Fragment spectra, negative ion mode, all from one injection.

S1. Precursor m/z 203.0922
59.0132|36 C2H3O2-,92.0262|15 C6H4O-•,97.0653|7 C6H9O-,123.0082|27,135.0446|10 C8H7O2- (CH8O3 lost),141.0916|45 C8H13O2- (CH2O3 lost),143.0709|100 C7H11O3- (C2H4O2 lost),147.0446|11,161.0603|11,184.8762|21.
Composition C9H15O5-; not identified further. Estimated probability 0.99. Energy setting: 30.

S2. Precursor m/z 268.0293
188.0717|100 C11H10NO2- (SO3 lost),221.8424|4,268.0287|100 C11H10NO5S- (precursor).
Composition C11H10NO5S-; not identified further. Estimated probability 0.92. Energy setting: 20.

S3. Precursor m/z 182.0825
71.9673|19,74.0246|39 C2H4NO2-,106.0660|14 C7H8N- (C2H4O3 lost),114.0923|60,115.0956|76,136.0767|100 C8H10NO- (CH2O2 lost),138.0923|55 C8H12NO- (CO2 lost),139.0097|17,148.9940|50,182.0821|16 C9H12NO3- (precursor).
Composition C9H12NO3-; not identified further. Estimated probability 1.00. Energy setting: 40.

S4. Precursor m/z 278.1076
86.0246|7 C3H4NO2-,90.9858|100 C2H3O2S-,129.0742|60 C7H13S-,145.0618|14,147.0848|59 C7H15OS-,173.0641|22 C8H13O2S-,191.0748|21 C8H15O3S- (C3H5NO2 lost),199.0433|5 C9H11O3S- (C2H9NO2 lost),278.1061|6 C11H20NO5S- (precursor).
Likely formula C11H21NO5S ([M-H]-, ion C11H20NO5S-). Class: Carboxylic acids and derivatives. Estimated probability 0.98. Energy setting: 30.
Structure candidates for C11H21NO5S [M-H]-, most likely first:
- CCCCCC(O)C(SCC(N)C(=O)O)C(=O)O (in silico), p=0.18
- none of these, p=0.82

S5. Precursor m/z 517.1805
155.0461|18 C6H7N2O3-,210.0772|51 C10H12NO4-,228.0880|17 C10H14NO5-,270.0734|39 C10H12N3O6-,307.0938|46 C14H15N2O6-,325.1044|100 C14H17N2O7-,368.0739|27 C14H14N3O9-,481.1581|30 C20H25N4O10- (2 H2O lost),499.1688|42 C20H27N4O11- (H2O lost),517.1791|17 C20H29N4O12- (precursor).
Likely formula C20H30N4O12 ([M-H]-, ion C20H29N4O12-). Estimated probability 0.97. Energy setting: 20.

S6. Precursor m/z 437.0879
78.9589|5 O3P-,96.9695|99 H2O4P-,113.0243|11 C5H5O3-,175.0247|7,180.9907|100,195.0063|14,255.0890|11,305.0118|9,379.1736|6,437.0866|83 C17H18N4O8P- (precursor).
Likely formula C17H19N4O8P ([M-H]-, ion C17H18N4O8P-). Class: Pteridines and derivatives. Estimated probability 0.96. Energy setting: 20.
Structure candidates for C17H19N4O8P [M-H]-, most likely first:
- Cc1cc2nc3c(O)nc(=O)nc-3n(CC(O)C(O)C3COP(=O)(O)O3)c2cc1C, p=0.27
- Cc1cc2nc3c(=O)[nH]c(=O)nc-3n(CC(O)C3OP(=O)(O)OCC3O)c2cc1C (in silico), p=0.04
- none of these, p=0.69

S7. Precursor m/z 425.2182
113.0235|18 C5H5O3-,175.0240|9 C6H7O6-,191.0339|8 C10H7O4-,222.0400|7,248.9927|5,250.0351|17,379.2121|100 C21H31O6- (CH2O2 lost),380.2155|19,397.9242|5,425.2175|45 C22H33O8- (precursor).
Composition C22H33O8-; not identified further. Estimated probability 0.98. Energy setting: 20.

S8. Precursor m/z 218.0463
174.0560|100 C10H8NO2- (CO2 lost),218.0459|89 C11H8NO4- (precursor).
Likely formula C11H9NO4 ([M-H]-, ion C11H8NO4-). Estimated probability 0.93. Energy setting: 10.
Structure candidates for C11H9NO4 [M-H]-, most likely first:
- 2-hydroxy-1-methyl-4-oxoquinoline-3-carboxylic acid, Cn1c(O)c(C(=O)O)c(=O)c2ccccc21, p=0.09
- 4-methoxy-2-oxo-1H-quinoline-3-carboxylic acid, COc1c(C(=O)O)c(=O)[nH]c2ccccc12, p=0.04
- none of these, p=0.87

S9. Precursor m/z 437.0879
78.9589|9 O3P-,96.9695|100 H2O4P-,113.0243|10,180.9906|30 C4H6O6P-,195.0064|9,241.0733|5,255.0888|25,261.0754|5,278.9963|6.
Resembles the [M-H]- spectrum of flavin mononucleotide (Cc1cc2nc3c(=O)[nH]c(=O)nc-3n(CC(O)C(O)C(O)COP(=O)(O)O)c2cc1C, m/z 455.0973); the precursor differs by -H2O. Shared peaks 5, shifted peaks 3. That gives C17H18N4O8P-. The link is tentative. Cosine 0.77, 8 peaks. Energy setting: 30.

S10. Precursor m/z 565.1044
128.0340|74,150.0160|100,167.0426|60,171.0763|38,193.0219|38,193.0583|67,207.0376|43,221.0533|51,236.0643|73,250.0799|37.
No annotation. Energy setting: 50.

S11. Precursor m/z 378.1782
187.0070|1,299.0602|2,348.1666|33 C15H26NO8- (CH2O lost),360.1666|18 C16H26NO8- (H2O lost),378.1771|100 C16H28NO9- (precursor).
Best formula C16H29NO9 as [M-H]-; not identified further. Energy setting: 15.

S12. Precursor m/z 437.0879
78.9589|7 O3P-,96.9695|100 H2O4P-,113.0242|9,180.9906|61 C4H6O6P-,195.0064|11,255.0889|19,278.9963|5,305.0117|5,379.1728|5,437.0861|16 C17H18N4O8P- (precursor).
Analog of flavin mononucleotide (Cc1cc2nc3c(=O)[nH]c(=O)nc-3n(CC(O)C(O)C(O)COP(=O)(O)O)c2cc1C); mass difference -18.0106, -H2O. (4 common, 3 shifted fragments) Ion formula C17H18N4O8P-. Treat the relationship as a lead only. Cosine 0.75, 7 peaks. Energy setting: 25.

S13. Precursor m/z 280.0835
164.0716|10 C9H10NO2-,174.9561|7,234.9328|21,244.0617|65 C13H10NO4- (2 H2O lost),262.0723|100 C13H12NO5- (H2O lost),280.0830|43 C13H14NO6- (precursor).
Likely formula C13H15NO6 ([M-H]-, ion C13H14NO6-). Class: Carboxylic acids and derivatives. Estimated probability 0.99. Energy setting: 10.
Structure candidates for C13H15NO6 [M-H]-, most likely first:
- O=C(O)CC(O)C(=O)NC(Cc1ccccc1)C(=O)O (in silico), p=0.11
- O=C(CC(O)C(=O)O)NC(Cc1ccccc1)C(=O)O (in silico), p=0.06
- none of these, p=0.83

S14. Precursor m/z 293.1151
115.0511|7 C4H7N2O2-,145.0617|28 C5H9N2O3-,164.0716|12 C9H10NO2-,263.1039|100 C13H15N2O4- (CH2O lost),293.1157|55 C14H17N2O5- (precursor).
Likely formula C14H18N2O5 ([M-H]-, ion C14H17N2O5-). Class: Carboxylic acids and derivatives. Estimated probability 0.98. Energy setting: 15.
Structure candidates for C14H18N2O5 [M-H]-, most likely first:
- CC(=O)NC(CO)C(=O)NC(Cc1ccccc1)C(=O)O, p=0.39
- none of these, p=0.61

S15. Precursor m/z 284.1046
127.0512|29 C5H7N2O2-,156.0453|100 C10H6NO-,284.1042|30 C15H14N3O3- (precursor).
Composition C15H14N3O3-; not identified further. Class: Carboxylic acids and derivatives. Estimated probability 0.98. Energy setting: 15.

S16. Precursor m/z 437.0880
96.9694|22 H2O4P-,113.0242|3 C5H5O3-,175.0248|3,180.9907|37,195.0064|3,305.0121|3,437.0865|100 C17H18N4O8P- (precursor).
Likely formula C17H19N4O8P ([M-H]-, ion C17H18N4O8P-). Class: Pteridines and derivatives. Estimated probability 0.96. Energy setting: 15.
Structure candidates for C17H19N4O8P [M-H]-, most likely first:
- Cc1cc2nc3c(O)nc(=O)nc-3n(CC(O)C(O)C3COP(=O)(O)O3)c2cc1C, p=0.27
- Cc1cc2nc3c(=O)[nH]c(=O)nc-3n(CC(O)C3OP(=O)(O)OCC3O)c2cc1C (in silico), p=0.04
- none of these, p=0.69

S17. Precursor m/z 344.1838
98.0246|40 C4H4NO2-,130.0872|100 C6H12NO2-,138.0923|44 C8H12NO-,152.0716|16 C8H10NO2-,162.0322|28 C9H6O3-•,185.1660|19 C10H21N2O-,221.1658|26 C13H21N2O-,229.1558|20 C11H21N2O3-,247.1456|18 C14H19N2O2- (CH7NO4 lost),309.1455|20 C15H21N2O5- (H2O + NH3 lost).
Likely formula C15H27N3O6 ([M-H]-, ion C15H26N3O6-). Class: Polypeptides. Estimated probability 0.98. Energy setting: 40.

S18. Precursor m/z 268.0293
146.0611|12 C9H8NO-,188.0718|100 C11H10NO2- (SO3 lost),268.0289|7 C11H10NO5S- (precursor).
Composition C11H10NO5S-; not identified further. Estimated probability 0.92. Energy setting: 30.

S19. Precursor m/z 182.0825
71.9674|5,74.0246|27 C2H4NO2-,114.0923|47,115.0956|64,136.0767|51 C8H10NO- (CH2O2 lost),138.0923|100 C8H12NO- (CO2 lost),140.0174|5,148.9940|11,154.1236|5,182.0823|79 C9H12NO3- (precursor).
Composition C9H12NO3-; not identified further. Estimated probability 1.00. Energy setting: 30.

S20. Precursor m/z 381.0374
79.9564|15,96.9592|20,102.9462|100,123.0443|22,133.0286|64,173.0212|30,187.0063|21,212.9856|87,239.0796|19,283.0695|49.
Not annotated. Energy setting: 50.

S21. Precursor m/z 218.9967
79.9568|22,124.0160|100 C6H4O3-•,125.0194|5.
Likely formula C7H8O6S ([M-H]-, ion C7H7O6S-). Class: Organic sulfuric acids and derivatives. Estimated probability 0.97. Energy setting: 50.
Structure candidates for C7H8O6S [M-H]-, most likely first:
- Methylpyrogallol sulfate 1, COc1cccc(O)c1OS(=O)(=O)O, p=0.09
- Methylpyrogallol sulfate 2, COc1cccc(OS(=O)(=O)O)c1O, p=0.07
- 2-methylpyrogallol sulfate, COc1c(O)cccc1OS(=O)(=O)O, p=0.04
- none of these, p=0.80

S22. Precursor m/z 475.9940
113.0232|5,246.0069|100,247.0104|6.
Unassigned. Energy setting: 20.

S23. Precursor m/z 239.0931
96.9600|6,99.0087|100 C4H3O3-,239.0931|7 C12H15O5- (precursor).
Composition C12H15O5-; not identified further. Estimated probability 0.95. Energy setting: 25.

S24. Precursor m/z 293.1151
113.0242|3 C5H5O3-,145.0617|8 C5H9N2O3-,164.0714|4 C9H10NO2-,263.1039|43 C13H15N2O4- (CH2O lost),275.1040|2 C14H15N2O4- (H2O lost),293.1151|100 C14H17N2O5- (precursor).
Likely formula C14H18N2O5 ([M-H]-, ion C14H17N2O5-). Class: Carboxylic acids and derivatives. Estimated probability 0.98. Energy setting: 10.
Structure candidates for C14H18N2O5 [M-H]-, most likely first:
- CC(=O)NC(CO)C(=O)NC(Cc1ccccc1)C(=O)O, p=0.39
- none of these, p=0.61

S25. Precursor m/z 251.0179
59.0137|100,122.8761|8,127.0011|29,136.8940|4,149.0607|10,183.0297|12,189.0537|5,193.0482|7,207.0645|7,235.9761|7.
Not annotated. Energy setting: 25.

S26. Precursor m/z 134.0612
56.0140|3 C2H2NO- (C6H6 lost),77.0393|1 C6H5- (C2H3NO lost),88.0481|1,106.0419|1 C7H6O-•,107.0359|1,132.0451|1,134.0610|100 C8H8NO- (precursor).
Composition C8H8NO-; not identified further. Estimated probability 0.99. Energy setting: 20.

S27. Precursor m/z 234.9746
79.9572|5,139.9937|100 C6H4O2S-•,155.0172|79 C7H7O2S- (SO3 lost),216.9223|7.
Likely formula C7H8O5S2 ([M-H]-, ion C7H7O5S2-). Class: Organic sulfuric acids and derivatives. Estimated probability 0.99. Energy setting: 40.

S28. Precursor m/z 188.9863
109.0292|5 C6H5O2- (SO3 lost),116.0713|1,125.0240|1 C6H5O3- (O2S lost),138.9704|1 C2H3O5S- (C4H2 lost),144.9227|4,144.9430|1,144.9589|1 C4HO4S- (C2H4O lost),148.0400|1,188.9862|100 C6H5O5S- (precursor).
Likely formula C6H6O5S ([M-H]-, ion C6H5O5S-). Estimated probability 0.98. Energy setting: 10.
Structure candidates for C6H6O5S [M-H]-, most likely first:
- resorcinol sulfate, O=S(=O)(O)Oc1cccc(O)c1, p=0.12
- none of these, p=0.88

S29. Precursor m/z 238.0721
74.0242|24 C2H4NO2-,91.0184|20,100.0034|100 C3H2NO3-,108.0211|26 C6H4O2-•,109.0289|65 C6H5O2-,137.0602|56 C8H9O2-,164.0348|70 C8H6NO3- (C3H6O2 lost),165.0430|31 C8H7NO3-•,166.0508|18 C8H8NO3- (C3H4O2 lost),219.0635|35.
Composition C11H12NO5-; not identified further. Class: Carboxylic acids and derivatives. Estimated probability 1.00. Energy setting: 30.

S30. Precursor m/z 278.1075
90.9858|10 C2H3O2S-,129.0742|4 C7H13S-,145.0618|4,147.0848|10 C7H15OS-,173.0641|13 C8H13O2S-,178.0179|11 C5H8NO4S-,191.0747|41 C8H15O3S- (C3H5NO2 lost),216.1064|13 C10H18NO2S- (CH2O3 lost),260.0963|16 C11H18NO4S- (H2O lost),278.1065|100 C11H20NO5S- (precursor).
Likely formula C11H21NO5S ([M-H]-, ion C11H20NO5S-). Class: Carboxylic acids and derivatives. Estimated probability 0.97. Energy setting: 10.
Structure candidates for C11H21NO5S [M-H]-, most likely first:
- CCCCCC(O)C(SCC(N)C(=O)O)C(=O)O (in silico), p=0.18
- none of these, p=0.82

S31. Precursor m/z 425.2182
113.0235|30 C5H5O3-,175.0238|8 C6H7O6-,191.0342|16 C10H7O4-,206.0450|11,222.0401|8,250.0352|16,331.1909|10 C20H27O4- (C2H6O4 lost),379.2121|100 C21H31O6- (CH2O2 lost),380.2155|18,425.2165|9 C22H33O8- (precursor).
Composition C22H33O8-; not identified further. Estimated probability 0.98. Energy setting: 25.

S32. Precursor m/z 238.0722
100.0036|39 C3H2NO3-,137.0605|6 C8H9O2-,194.0820|2 C10H12NO3- (CO2 lost),219.0638|5,238.0720|100 C11H12NO5- (precursor).
Likely formula C11H13NO5 ([M-H]-, ion C11H12NO5-). Estimated probability 0.80. Energy setting: 10.
Structure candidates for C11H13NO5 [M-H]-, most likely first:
- Z-Ser-OH, O=C(NC(CO)C(=O)O)OCc1ccccc1, p=0.43
- none of these, p=0.57

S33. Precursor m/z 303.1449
145.9298|2,149.9169|3,159.0653|2 C7H11O4-,217.1076|4 C10H17O5- (C4H6O2 lost),241.1442|12 C13H21O4- (CH2O3 lost),248.9237|2,259.1548|29 C13H23O5- (CO2 lost),260.1578|3,285.1340|4 C14H21O6- (H2O lost),303.1447|100 C14H23O7- (precursor).
Ion formula probably C14H23O7-. Estimated probability 0.57. Energy setting: 20.

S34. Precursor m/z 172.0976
58.0293|11 C2H4NO-,79.9568|7,82.0654|4 C5H8N- (C3H6O3 lost),82.9955|9,83.9304|15,84.9602|12,93.0341|57 C6H5O- (C2H9NO2 lost),99.9253|59,128.8773|5,130.0869|100 C6H12NO2- (C2H2O lost).
Likely formula C8H15NO3 ([M-H]-, ion C8H14NO3-). Class: Carboxylic acids and derivatives. Estimated probability 0.95. Energy setting: 50.
Structure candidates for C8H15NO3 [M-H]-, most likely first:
- N-acetyl-l-leucine, CC(=O)NC(CC(C)C)C(=O)O, p=0.31
- N-Acetyl-allo-isoleucine, CCC(C)C(NC(C)=O)C(=O)O, p=0.10
- N-acetyl-d-norleucine, CCCCC(NC(C)=O)C(=O)O, p=0.07
- none of these, p=0.52

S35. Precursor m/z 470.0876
85.0284|6,134.0601|56 C8H8NO-,150.0551|5 C8H8NO2-,198.0221|100 C8H8NO3S-,199.0258|6.
Likely formula C18H21N3O10S ([M-H]-, ion C18H20N3O10S-). Class: Organooxygen compounds. Estimated probability 0.96. Energy setting: 50.
Structure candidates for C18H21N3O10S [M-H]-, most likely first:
- CC(=O)Nc1ccc(S(=O)(=O)N(c2cc(C)on2)C2OC(C(=O)O)C(O)C(O)C2O)cc1 (in silico), p=0.12
- none of these, p=0.88

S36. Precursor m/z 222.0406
91.0183|61,109.0289|100 C6H5O2-,141.0188|40 C6H5O4- (C4H3NO lost),148.0398|32 C8H6NO2- (C2H2O3 lost),166.0506|32 C8H8NO3- (C2O2 lost),178.0505|46 C9H8NO3- (CO2 lost),178.9671|63,179.9751|43,193.9541|24,222.0403|18 C10H8NO5- (precursor).
Composition C10H8NO5-; not identified further. Estimated probability 0.98. Energy setting: 30.

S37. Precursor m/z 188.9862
79.9569|5,109.0290|93 C6H5O2- (SO3 lost),125.0240|7 C6H5O3- (O2S lost),144.9226|6,188.9860|100 C6H5O5S- (precursor).
Likely formula C6H6O5S ([M-H]-, ion C6H5O5S-). Estimated probability 0.99. Energy setting: 20.
Structure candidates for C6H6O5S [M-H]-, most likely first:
- Pyrocatechol sulfate, O=S(=O)(O)Oc1ccccc1O, p=0.13
- resorcinol sulfate, O=S(=O)(O)Oc1cccc(O)c1, p=0.08
- Quinol sulfate, O=S(=O)(O)Oc1ccc(O)cc1, p=0.04
- none of these, p=0.75

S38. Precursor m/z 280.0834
109.0168|40 C5H3NO2-•,164.0717|35 C9H10NO2-,174.9561|6,200.0717|8 C12H10NO2- (CH4O4 lost),216.9226|8,218.0824|5 C12H12NO3- (CH2O3 lost),234.9328|26,244.0618|100 C13H10NO4- (2 H2O lost),262.0725|19 C13H12NO5- (H2O lost),262.0956|7.
Likely formula C13H15NO6 ([M-H]-, ion C13H14NO6-). Class: Carboxylic acids and derivatives. Estimated probability 0.95. Energy setting: 20.
Structure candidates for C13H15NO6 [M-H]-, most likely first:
- O=C(O)CC(O)C(=O)NC(Cc1ccccc1)C(=O)O (in silico), p=0.12
- O=C(CC(O)C(=O)O)NC(Cc1ccccc1)C(=O)O (in silico), p=0.07
- none of these, p=0.81

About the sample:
Source given for the study: Homo sapiens
Project: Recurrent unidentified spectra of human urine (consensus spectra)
